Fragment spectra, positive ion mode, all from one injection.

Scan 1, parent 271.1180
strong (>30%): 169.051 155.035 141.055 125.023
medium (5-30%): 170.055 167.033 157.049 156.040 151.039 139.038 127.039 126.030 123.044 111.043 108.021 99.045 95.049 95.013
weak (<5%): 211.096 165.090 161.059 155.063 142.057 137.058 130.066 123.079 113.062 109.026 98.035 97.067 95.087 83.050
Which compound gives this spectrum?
C13H19O6+; most likely C13H18O6 as [M+H]+. No structure assigned. (p = 0.99). Elutes at 2.8 min.
Peaks: m/z 169.051 C8H9O4+; m/z 155.035 C7H7O4+; m/z 151.039 C8H7O3+; m/z 141.055 C7H9O3+; m/z 127.039 C6H7O3+; m/z 125.023 C6H5O3+; m/z 99.045 C5H7O2+; m/z 95.049 C6H7O+; m/z 95.013 C5H3O2+

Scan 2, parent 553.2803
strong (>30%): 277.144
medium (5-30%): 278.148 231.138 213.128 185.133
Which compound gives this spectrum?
Ion formula C32H41O8+; adduct and structure open. (p = 0.93). Elutes at 2.9 min.
Peaks: m/z 277.144 C16H21O4+; m/z 231.138 C15H19O2+; m/z 213.128 C15H17O+; m/z 185.133 C14H17+

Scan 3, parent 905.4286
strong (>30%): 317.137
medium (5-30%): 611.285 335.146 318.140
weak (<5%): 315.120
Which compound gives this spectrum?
No annotation. Elutes at 2.9 min.

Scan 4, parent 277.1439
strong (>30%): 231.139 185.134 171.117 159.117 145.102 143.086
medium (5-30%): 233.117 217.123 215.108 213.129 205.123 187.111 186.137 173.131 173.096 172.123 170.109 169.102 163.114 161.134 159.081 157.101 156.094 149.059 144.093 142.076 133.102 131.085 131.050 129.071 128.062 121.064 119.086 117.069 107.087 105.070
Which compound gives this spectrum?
Ion formula C16H21O4+; adduct and structure open. (p = 1.00). Elutes at 2.9 min.
Peaks: m/z 233.117 C14H17O3+ (loss of C2H4O); m/z 231.139 C15H19O2+ (loss of CH2O2); m/z 217.123 C14H17O2+ (loss of C2H4O2); m/z 215.108 C14H15O2+ (loss of C2H6O2); m/z 205.123 C13H17O2+ (loss of C3H4O2); m/z 185.134 C14H17+ (loss of C2H4O4); m/z 173.096 C12H13O+; m/z 171.117 C13H15+; m/z 170.109 C13H14+•; m/z 169.102 C13H13+; m/z 161.134 C12H17+; m/z 159.117 C12H15+; m/z 159.081 C11H11O+; m/z 157.101 C12H13+; m/z 156.094 C12H12+•; m/z 149.059 C9H9O2+; m/z 145.102 C11H13+; m/z 143.086 C11H11+; m/z 133.102 C10H13+; m/z 131.085 C10H11+; m/z 131.050 C9H7O+; m/z 129.071 C10H9+; m/z 121.064 C8H9O+; m/z 119.086 C9H11+; m/z 105.070 C8H9+

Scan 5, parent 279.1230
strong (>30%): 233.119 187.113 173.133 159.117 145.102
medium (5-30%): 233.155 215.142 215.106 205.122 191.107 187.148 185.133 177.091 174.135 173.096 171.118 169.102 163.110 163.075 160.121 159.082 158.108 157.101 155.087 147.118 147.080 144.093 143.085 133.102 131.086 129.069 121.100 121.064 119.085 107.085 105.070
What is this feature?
C15H19O5+; most likely C15H18O5 as [M+H]+. No structure assigned. (p = 0.93). Elutes at 3.0 min.
Peaks: m/z 205.122 C13H17O2+ (loss of C2H2O3); m/z 191.107 C12H15O2+ (loss of C3H4O3); m/z 187.113 C13H15O+ (loss of C2H4O4); m/z 177.091 C11H13O2+; m/z 173.133 C13H17+; m/z 173.096 C12H13O+; m/z 171.118 C13H15+; m/z 169.102 C13H13+; m/z 163.075 C10H11O2+; m/z 159.117 C12H15+; m/z 159.082 C11H11O+; m/z 158.108 C12H14+•; m/z 157.101 C12H13+; m/z 147.080 C10H11O+; m/z 145.102 C11H13+; m/z 144.093 C11H12+•; m/z 143.085 C11H11+; m/z 133.102 C10H13+; m/z 131.086 C10H11+; m/z 129.069 C10H9+; m/z 119.085 C9H11+; m/z 107.085 C8H11+; m/z 105.070 C8H9+

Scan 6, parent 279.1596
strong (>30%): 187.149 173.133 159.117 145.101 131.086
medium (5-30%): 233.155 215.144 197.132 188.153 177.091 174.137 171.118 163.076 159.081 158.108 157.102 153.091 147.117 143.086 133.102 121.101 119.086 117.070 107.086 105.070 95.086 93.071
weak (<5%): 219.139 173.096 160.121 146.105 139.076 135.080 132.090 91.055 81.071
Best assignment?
Ion formula C16H23O4+; adduct and structure open. (p = 1.00). Elutes at 3.0 min.
Peaks: m/z 233.155 C15H21O2+ (loss of CH2O2); m/z 215.144 C15H19O+ (loss of CH2O2 + H2O); m/z 197.132 C15H17+ (loss of CH6O4); m/z 187.149 C14H19+ (loss of C2H4O4); m/z 177.091 C11H13O2+; m/z 173.133 C13H17+; m/z 173.096 C12H13O+; m/z 171.118 C13H15+; m/z 163.076 C10H11O2+; m/z 159.117 C12H15+; m/z 159.081 C11H11O+; m/z 157.102 C12H13+; m/z 153.091 C9H13O2+; m/z 147.117 C11H15+; m/z 145.101 C11H13+; m/z 143.086 C11H11+; m/z 139.076 C8H11O2+; m/z 135.080 C9H11O+; m/z 133.102 C10H13+; m/z 131.086 C10H11+; m/z 121.101 C9H13+; m/z 119.086 C9H11+; m/z 117.070 C9H9+; m/z 107.086 C8H11+; m/z 105.070 C8H9+; m/z 95.086 C7H11+; m/z 93.071 C7H9+; m/z 91.055 C7H7+; m/z 81.071 C6H9+

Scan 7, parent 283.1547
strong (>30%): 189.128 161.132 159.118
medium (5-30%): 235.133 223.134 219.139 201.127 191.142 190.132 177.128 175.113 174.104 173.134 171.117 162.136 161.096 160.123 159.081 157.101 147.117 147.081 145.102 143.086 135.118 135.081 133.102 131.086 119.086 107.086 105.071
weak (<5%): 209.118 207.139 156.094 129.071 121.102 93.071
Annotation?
C15H23O5+; most likely C15H22O5 as [M+H]+. No structure assigned. (p = 0.93). Elutes at 3.1 min.
Peaks: m/z 235.133 C14H19O3+ (loss of CH4O2); m/z 223.134 C13H19O3+ (loss of C2H4O2); m/z 219.139 C14H19O2+ (loss of CH2O2 + H2O); m/z 209.118 C12H17O3+ (loss of C3H6O2); m/z 207.139 C13H19O2+ (loss of C2H4O3); m/z 201.127 C14H17O+ (loss of CH6O4); m/z 189.128 C13H17O+ (loss of C2H6O4); m/z 177.128 C12H17O+; m/z 175.113 C12H15O+; m/z 171.117 C13H15+; m/z 161.132 C12H17+; m/z 161.096 C11H13O+; m/z 159.118 C12H15+; m/z 157.101 C12H13+; m/z 147.117 C11H15+; m/z 147.081 C10H11O+; m/z 145.102 C11H13+; m/z 143.086 C11H11+; m/z 135.118 C10H15+; m/z 135.081 C9H11O+; m/z 133.102 C10H13+; m/z 131.086 C10H11+; m/z 129.071 C10H9+; m/z 121.102 C9H13+; m/z 119.086 C9H11+; m/z 107.086 C8H11+; m/z 93.071 C7H9+
Possible structures for C15H22O5 [M+H]+ (probability): CC1CCC2(O)C13CC(=O)OCC2(C)C(C)(O)C(=O)C3, p=0.07; 11-O-debenzoyltashironin, CC1CCC2(O)C13CC(=O)C1(C)C(O)(OCC21C)C3O, p=0.06; artemisinin, CC1CCC2C(C)C(=O)OC3OC4(C)CCC1C32OO4, p=0.04; other, p=0.83

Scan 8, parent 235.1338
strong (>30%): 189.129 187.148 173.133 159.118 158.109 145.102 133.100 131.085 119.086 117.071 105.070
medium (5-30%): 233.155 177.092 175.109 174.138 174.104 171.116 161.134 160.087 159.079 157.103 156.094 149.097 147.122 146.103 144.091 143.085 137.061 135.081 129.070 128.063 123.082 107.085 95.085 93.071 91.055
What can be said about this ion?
Ion formula C14H19O3+; adduct and structure open. (p = 0.99). Elutes at 3.1 min.
Peaks: m/z 189.129 C13H17O+ (loss of CH2O2); m/z 177.092 C11H13O2+ (loss of C3H6O); m/z 174.104 C12H14O+•; m/z 173.133 C13H17+ (loss of CH2O3); m/z 161.134 C12H17+ (loss of C2H2O3); m/z 159.118 C12H15+ (loss of C2H4O3); m/z 158.109 C12H14+•; m/z 157.103 C12H13+ (loss of C2H6O3); m/z 156.094 C12H12+•; m/z 149.097 C10H13O+ (loss of C4H6O2); m/z 145.102 C11H13+ (loss of C3H6O3); m/z 143.085 C11H11+ (loss of C3H8O3); m/z 137.061 C8H9O2+ (loss of C6H10O); m/z 135.081 C9H11O+; m/z 131.085 C10H11+; m/z 129.070 C10H9+; m/z 128.063 C10H8+•; m/z 119.086 C9H11+; m/z 107.085 C8H11+; m/z 105.070 C8H9+; m/z 95.085 C7H11+; m/z 91.055 C7H7+

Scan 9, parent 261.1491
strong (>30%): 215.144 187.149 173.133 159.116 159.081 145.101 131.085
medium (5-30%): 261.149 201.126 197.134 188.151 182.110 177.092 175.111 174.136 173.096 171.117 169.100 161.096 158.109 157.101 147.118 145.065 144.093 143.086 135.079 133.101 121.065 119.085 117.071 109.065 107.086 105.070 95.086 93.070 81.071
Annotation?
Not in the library, but it fragments like Quadrone (CC1(C)CC23C4COC(=O)C2CCC1C3CC4=O) offset by +12.0000 = +C. (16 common, 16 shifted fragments) So [M+H]+ of C16H20O3. The link is tentative. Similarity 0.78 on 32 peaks. Elutes at 3.1 min.
Peaks: m/z 261.149 C16H21O3+ (precursor); m/z 215.144 C15H19O+ (loss of CH2O2); m/z 197.134 C15H17+ (loss of CH2O2 + H2O); m/z 187.149 C14H19+ (loss of C2H2O3); m/z 173.133 C13H17+ (loss of C3H4O3); m/z 173.096 C12H13O+ (loss of C4H8O2); m/z 171.117 C13H15+ (loss of C3H6O3); m/z 161.096 C11H13O+; m/z 159.116 C12H15+; m/z 159.081 C11H11O+; m/z 158.109 C12H14+•; m/z 157.101 C12H13+; m/z 147.118 C11H15+; m/z 145.101 C11H13+; m/z 145.065 C10H9O+; m/z 143.086 C11H11+; m/z 133.101 C10H13+; m/z 131.085 C10H11+; m/z 121.065 C8H9O+; m/z 119.085 C9H11+; m/z 117.071 C9H9+; m/z 107.086 C8H11+; m/z 105.070 C8H9+; m/z 95.086 C7H11+; m/z 93.070 C7H9+; m/z 81.071 C6H9+

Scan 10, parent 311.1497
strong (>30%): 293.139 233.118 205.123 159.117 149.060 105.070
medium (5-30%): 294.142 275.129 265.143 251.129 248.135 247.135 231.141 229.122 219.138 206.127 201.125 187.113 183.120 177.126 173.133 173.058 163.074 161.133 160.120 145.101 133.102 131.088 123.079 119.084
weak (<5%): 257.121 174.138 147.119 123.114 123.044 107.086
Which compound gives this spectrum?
C16H23O6+; most likely C16H22O6 as [M+H]+. No structure assigned. (p = 0.99). Elutes at 3.3 min.
Peaks: m/z 293.139 C16H21O5+ (loss of H2O); m/z 275.129 C16H19O4+ (loss of 2 H2O); m/z 265.143 C15H21O4+ (loss of CH2O2); m/z 233.118 C14H17O3+ (loss of C2H6O3); m/z 219.138 C14H19O2+ (loss of C2H4O4); m/z 205.123 C13H17O2+; m/z 187.113 C13H15O+; m/z 173.133 C13H17+; m/z 161.133 C12H17+; m/z 159.117 C12H15+; m/z 149.060 C9H9O2+; m/z 145.101 C11H13+; m/z 133.102 C10H13+; m/z 107.086 C8H11+; m/z 105.070 C8H9+

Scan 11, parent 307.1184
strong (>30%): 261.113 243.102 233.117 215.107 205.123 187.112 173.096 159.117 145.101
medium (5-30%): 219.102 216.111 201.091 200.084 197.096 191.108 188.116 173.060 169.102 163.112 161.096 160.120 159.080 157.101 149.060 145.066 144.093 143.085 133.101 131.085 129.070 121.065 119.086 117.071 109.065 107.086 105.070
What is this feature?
Ion formula C16H19O6+; adduct and structure open. (p = 0.99). Elutes at 3.3 min.
Peaks: m/z 261.113 C15H17O4+ (loss of CH2O2); m/z 243.102 C15H15O3+ (loss of CH2O2 + H2O); m/z 233.117 C14H17O3+ (loss of C2H2O3); m/z 219.102 C13H15O3+ (loss of C3H4O3); m/z 215.107 C14H15O2+ (loss of C2H4O4); m/z 205.123 C13H17O2+; m/z 201.091 C13H13O2+; m/z 200.084 C13H12O2+•; m/z 197.096 C14H13O+; m/z 187.112 C13H15O+; m/z 173.096 C12H13O+; m/z 173.060 C11H9O2+; m/z 169.102 C13H13+; m/z 163.112 C11H15O+; m/z 161.096 C11H13O+; m/z 159.117 C12H15+; m/z 157.101 C12H13+; m/z 149.060 C9H9O2+; m/z 145.101 C11H13+; m/z 145.066 C10H9O+; m/z 144.093 C11H12+•; m/z 143.085 C11H11+; m/z 133.101 C10H13+; m/z 131.085 C10H11+; m/z 129.070 C10H9+; m/z 121.065 C8H9O+; m/z 119.086 C9H11+; m/z 117.071 C9H9+; m/z 109.065 C7H9O+; m/z 107.086 C8H11+; m/z 105.070 C8H9+

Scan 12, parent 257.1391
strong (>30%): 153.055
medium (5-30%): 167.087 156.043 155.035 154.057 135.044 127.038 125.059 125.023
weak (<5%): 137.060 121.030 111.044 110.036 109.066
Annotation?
C13H21O5+; most likely C13H20O5 as [M+H]+. No structure assigned. (p = 0.96). Elutes at 3.3 min.
Peaks: m/z 167.087 C13H11+ (loss of H10O5); m/z 155.035 C7H7O4+; m/z 153.055 C8H9O3+; m/z 137.060 C8H9O2+; m/z 135.044 C8H7O2+; m/z 125.059 C7H9O2+; m/z 125.023 C6H5O3+; m/z 111.044 C6H7O2+
Possible structures for C13H20O5 [M+H]+ (probability): Nodulisporipyrone B, CCCCCC(O)C(O)c1cc(OC)cc(=O)o1, p=0.12; CCCCC(O)CC(O)c1cc(OC)cc(=O)o1 (in silico), p=0.12; Xylapyrone B, COc1cc(C(O)CCCCC(C)O)oc(=O)c1, p=0.08; other, p=0.68

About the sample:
Organism or sample type: Paecilomyces inflatus
Mass spectrometer: impact HD
Preparation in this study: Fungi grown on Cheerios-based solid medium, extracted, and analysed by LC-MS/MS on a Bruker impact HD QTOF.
Medium: Cheerios-based medium
Material: fungal culture extract
Project: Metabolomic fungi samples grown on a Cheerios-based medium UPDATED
